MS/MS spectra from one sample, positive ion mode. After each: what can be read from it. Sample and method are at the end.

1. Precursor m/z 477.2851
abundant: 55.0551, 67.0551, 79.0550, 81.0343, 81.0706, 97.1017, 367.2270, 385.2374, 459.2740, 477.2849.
Ion formula C27H41O7+; adduct and structure open. Confidence 0.95. CE 27.5.

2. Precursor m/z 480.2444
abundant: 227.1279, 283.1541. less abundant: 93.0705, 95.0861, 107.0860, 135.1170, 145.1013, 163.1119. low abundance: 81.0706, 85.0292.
C21H38NO11+; most likely C21H34O11 as [M+NH4]+. No structure assigned. Confidence 0.97. CE 27.5.

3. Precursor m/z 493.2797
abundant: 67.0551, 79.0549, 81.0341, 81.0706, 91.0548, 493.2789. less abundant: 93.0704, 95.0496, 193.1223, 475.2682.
Tentative composition C27H41O8+. Confidence 0.81. CE 27.5.

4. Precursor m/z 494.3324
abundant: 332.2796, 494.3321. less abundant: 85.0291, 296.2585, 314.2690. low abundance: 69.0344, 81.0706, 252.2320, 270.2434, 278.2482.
Assigned ions: 332.2796 C18H38NO4+, 314.2690 C18H36NO3+, 296.2585 C18H34NO2+, 252.2320 C16H30NO+, 85.0291 C4H5O2+, 69.0344 C4H5O+. C24H48NO9+; most likely C24H47NO9 as [M+H]+. No structure assigned. Confidence 0.95. CE 27.5.

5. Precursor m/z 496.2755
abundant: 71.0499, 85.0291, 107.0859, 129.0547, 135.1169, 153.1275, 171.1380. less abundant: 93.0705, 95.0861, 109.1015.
C22H42NO11+; most likely C22H38O11 as [M+NH4]+. No structure assigned. Confidence 0.97. CE 27.5.

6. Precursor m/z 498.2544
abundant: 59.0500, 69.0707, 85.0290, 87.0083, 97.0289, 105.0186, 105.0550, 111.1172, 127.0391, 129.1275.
Peaks explained: 129.1275 C8H17O+, 127.0391 C6H7O3+, 111.1172 C8H15+, 105.0186 C3H5O4+, 97.0289 C5H5O2+, 85.0290 C4H5O2+. C21H40NO12+; most likely C21H36O12 as [M+NH4]+. No structure assigned. Confidence 0.98. CE 27.5.

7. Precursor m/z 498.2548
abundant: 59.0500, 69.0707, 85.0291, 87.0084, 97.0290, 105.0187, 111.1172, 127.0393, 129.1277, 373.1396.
C21H40NO12+; most likely C21H36O12 as [M+NH4]+. No structure assigned. Confidence 0.98. CE 27.5.

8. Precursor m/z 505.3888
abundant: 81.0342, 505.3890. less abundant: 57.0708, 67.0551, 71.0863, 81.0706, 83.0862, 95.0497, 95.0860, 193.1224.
Ion formula C31H53O5+; adduct and structure open. Confidence 0.97. CE 27.5.

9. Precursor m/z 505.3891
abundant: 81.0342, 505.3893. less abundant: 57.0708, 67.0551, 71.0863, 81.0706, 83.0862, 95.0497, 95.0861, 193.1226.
Ion formula C31H53O5+; adduct and structure open. Confidence 0.97. CE 27.5.

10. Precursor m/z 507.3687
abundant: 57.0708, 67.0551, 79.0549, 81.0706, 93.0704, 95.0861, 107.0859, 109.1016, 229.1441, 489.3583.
Ion formula C30H51O6+; adduct and structure open. Confidence 0.99. CE 27.5.

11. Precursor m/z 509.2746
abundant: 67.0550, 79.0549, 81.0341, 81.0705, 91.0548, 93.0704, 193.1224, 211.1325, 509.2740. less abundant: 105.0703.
Ion formula C27H41O9+; adduct and structure open. Confidence 0.93. CE 27.5.

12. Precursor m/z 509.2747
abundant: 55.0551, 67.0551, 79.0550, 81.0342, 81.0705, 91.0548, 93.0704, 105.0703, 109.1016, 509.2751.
Main product ions: 81.0705 C6H9+, 67.0551 C5H7+. Ion formula C27H41O9+; adduct and structure open. Confidence 0.93. CE 27.5.

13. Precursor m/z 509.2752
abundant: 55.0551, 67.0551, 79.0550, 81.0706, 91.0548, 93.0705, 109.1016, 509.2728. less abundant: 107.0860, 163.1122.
Peaks explained: 109.1016 C8H13+, 81.0706 C6H9+, 67.0551 C5H7+. Ion formula C27H41O9+; adduct and structure open. Confidence 0.93. CE 27.5.

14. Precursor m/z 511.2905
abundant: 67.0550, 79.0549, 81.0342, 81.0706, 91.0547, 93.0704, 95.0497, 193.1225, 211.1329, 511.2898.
Tentative composition C27H43O9+. Confidence 0.81. CE 27.5.

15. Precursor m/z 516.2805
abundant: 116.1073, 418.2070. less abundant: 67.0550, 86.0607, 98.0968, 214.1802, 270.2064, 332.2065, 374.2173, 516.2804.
Tentative composition C25H42NO10+. Confidence 0.67. CE 27.5.

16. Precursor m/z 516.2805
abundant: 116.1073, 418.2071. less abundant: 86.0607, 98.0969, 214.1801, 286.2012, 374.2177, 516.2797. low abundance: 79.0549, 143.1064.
Tentative composition C25H42NO10+. Confidence 0.67. CE 27.5.

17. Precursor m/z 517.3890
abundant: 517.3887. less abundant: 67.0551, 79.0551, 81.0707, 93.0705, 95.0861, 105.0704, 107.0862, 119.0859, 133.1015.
Ion formula C32H53O5+; adduct and structure open. Confidence 0.98. CE 27.5.

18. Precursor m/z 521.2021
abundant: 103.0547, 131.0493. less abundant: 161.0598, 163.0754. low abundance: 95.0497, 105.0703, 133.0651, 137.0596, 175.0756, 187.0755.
Ion formula C26H33O11+; adduct and structure open. Confidence 1.00. CE 27.5.

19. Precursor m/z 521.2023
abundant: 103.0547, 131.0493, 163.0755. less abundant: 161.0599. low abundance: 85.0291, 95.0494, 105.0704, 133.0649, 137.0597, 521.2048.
Ion formula C26H33O11+; adduct and structure open. Confidence 1.00. CE 27.5.

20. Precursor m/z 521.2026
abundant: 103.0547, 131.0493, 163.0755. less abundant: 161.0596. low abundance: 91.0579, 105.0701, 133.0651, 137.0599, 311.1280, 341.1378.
Ion formula C26H33O11+; adduct and structure open. Confidence 1.00. CE 27.5.

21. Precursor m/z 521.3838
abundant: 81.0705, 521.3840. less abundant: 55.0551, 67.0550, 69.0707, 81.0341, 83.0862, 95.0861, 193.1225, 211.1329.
Ion formula C31H53O6+; adduct and structure open. Confidence 0.93. CE 27.5.

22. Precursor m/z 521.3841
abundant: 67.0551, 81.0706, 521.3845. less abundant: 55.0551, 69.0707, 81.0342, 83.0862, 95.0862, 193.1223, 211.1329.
Fragment formulas: 211.1329 C12H19O3+, 81.0706 C6H9+, 81.0342 C5H5O+, 67.0551 C5H7+. Ion formula C31H53O6+; adduct and structure open. Confidence 0.93. CE 27.5.

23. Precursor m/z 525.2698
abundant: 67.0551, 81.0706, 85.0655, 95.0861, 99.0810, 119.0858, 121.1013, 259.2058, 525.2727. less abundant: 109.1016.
Assigned ions: 259.2058 C18H27O+, 99.0810 C6H11O+, 85.0655 C5H9O+. Ion formula C27H41O10+; adduct and structure open. Confidence 0.96. CE 27.5.

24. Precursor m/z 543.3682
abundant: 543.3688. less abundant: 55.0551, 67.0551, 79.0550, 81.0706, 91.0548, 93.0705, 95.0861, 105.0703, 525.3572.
Ion formula C33H51O6+; adduct and structure open. Confidence 0.98. CE 27.5.

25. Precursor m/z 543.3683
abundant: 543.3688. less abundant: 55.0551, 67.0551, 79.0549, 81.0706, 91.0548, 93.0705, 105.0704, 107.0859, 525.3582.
Fragment formulas: 525.3582 C33H49O5+, 93.0705 C7H9+, 91.0548 C7H7+, 81.0706 C6H9+, 79.0549 C6H7+, 67.0551 C5H7+. Ion formula C33H51O6+; adduct and structure open. Confidence 0.98. CE 27.5.

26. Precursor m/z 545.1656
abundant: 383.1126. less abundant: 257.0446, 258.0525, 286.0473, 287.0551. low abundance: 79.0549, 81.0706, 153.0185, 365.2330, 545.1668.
Tentative composition C27H29O12+. Confidence 0.78. CE 27.5.

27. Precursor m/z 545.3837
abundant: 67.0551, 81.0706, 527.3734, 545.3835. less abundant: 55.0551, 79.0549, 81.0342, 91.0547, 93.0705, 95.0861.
Assigned ions: 527.3734 C33H51O5+, 67.0551 C5H7+. Ion formula C33H53O6+; adduct and structure open. Confidence 0.94. CE 27.5.

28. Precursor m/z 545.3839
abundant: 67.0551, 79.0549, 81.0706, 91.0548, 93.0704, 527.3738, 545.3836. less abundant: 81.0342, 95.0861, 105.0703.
Main product ions: 81.0706 C6H9+, 79.0549 C6H7+, 67.0551 C5H7+. Ion formula C33H53O6+; adduct and structure open. Confidence 0.94. CE 27.5.

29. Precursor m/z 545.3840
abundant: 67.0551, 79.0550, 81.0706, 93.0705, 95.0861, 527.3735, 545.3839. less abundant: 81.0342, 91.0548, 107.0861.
Ion formula C33H53O6+; adduct and structure open. Confidence 0.94. CE 27.5.

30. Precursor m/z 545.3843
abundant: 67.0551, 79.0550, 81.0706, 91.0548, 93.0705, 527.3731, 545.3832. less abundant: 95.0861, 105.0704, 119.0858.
Fragments: 527.3731 C33H51O5+, 93.0705 C7H9+, 91.0548 C7H7+, 81.0706 C6H9+, 79.0550 C6H7+, 67.0551 C5H7+. Ion formula C33H53O6+; adduct and structure open. Confidence 0.94. CE 27.5.

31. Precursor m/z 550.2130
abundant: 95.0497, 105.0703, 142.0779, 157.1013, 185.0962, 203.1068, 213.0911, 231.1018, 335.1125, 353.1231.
C23H36NO14+; most likely C23H32O14 as [M+NH4]+. No structure assigned. Confidence 0.97. CE 27.5.

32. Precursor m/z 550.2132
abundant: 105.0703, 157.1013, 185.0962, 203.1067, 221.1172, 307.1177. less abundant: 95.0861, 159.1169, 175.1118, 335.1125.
C23H36NO14+; most likely C23H32O14 as [M+NH4]+. No structure assigned. Confidence 0.96. CE 27.5.

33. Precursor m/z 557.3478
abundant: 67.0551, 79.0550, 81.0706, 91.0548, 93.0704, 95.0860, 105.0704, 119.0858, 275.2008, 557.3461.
Ion formula C33H49O7+; adduct and structure open. Confidence 0.97. CE 27.5.

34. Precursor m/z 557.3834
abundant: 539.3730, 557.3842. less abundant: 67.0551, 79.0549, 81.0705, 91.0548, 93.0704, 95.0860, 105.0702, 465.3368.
Fragments: 539.3730 C34H51O5+, 81.0705 C6H9+, 67.0551 C5H7+. Ion formula C34H53O6+; adduct and structure open. Confidence 1.00. CE 27.5.

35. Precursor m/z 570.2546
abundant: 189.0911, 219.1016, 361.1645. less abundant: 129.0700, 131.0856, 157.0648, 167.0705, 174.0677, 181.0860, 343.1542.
C27H40NO12+; most likely C27H36O12 as [M+NH4]+. No structure assigned. Confidence 0.92. CE 27.5.

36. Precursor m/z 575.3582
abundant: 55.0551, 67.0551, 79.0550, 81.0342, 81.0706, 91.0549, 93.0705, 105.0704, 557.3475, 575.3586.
Ion formula C33H51O8+; adduct and structure open. Confidence 0.93. CE 27.5.

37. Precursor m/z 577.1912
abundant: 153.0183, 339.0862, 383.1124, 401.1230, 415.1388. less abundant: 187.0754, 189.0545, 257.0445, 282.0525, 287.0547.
Ion formula C28H33O13+; adduct and structure open. Confidence 0.99. CE 27.5.

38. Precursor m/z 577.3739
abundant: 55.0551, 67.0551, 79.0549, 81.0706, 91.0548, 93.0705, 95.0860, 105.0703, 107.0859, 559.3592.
Ion formula C33H53O8+; adduct and structure open. Confidence 0.93. CE 27.5.

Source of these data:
Species named by the depositors: Causonis japonica
Mass spectrometer: Q Exactive
Data set: Reference metabolome of Causonis japonica, several tissues, redundant spectra removed
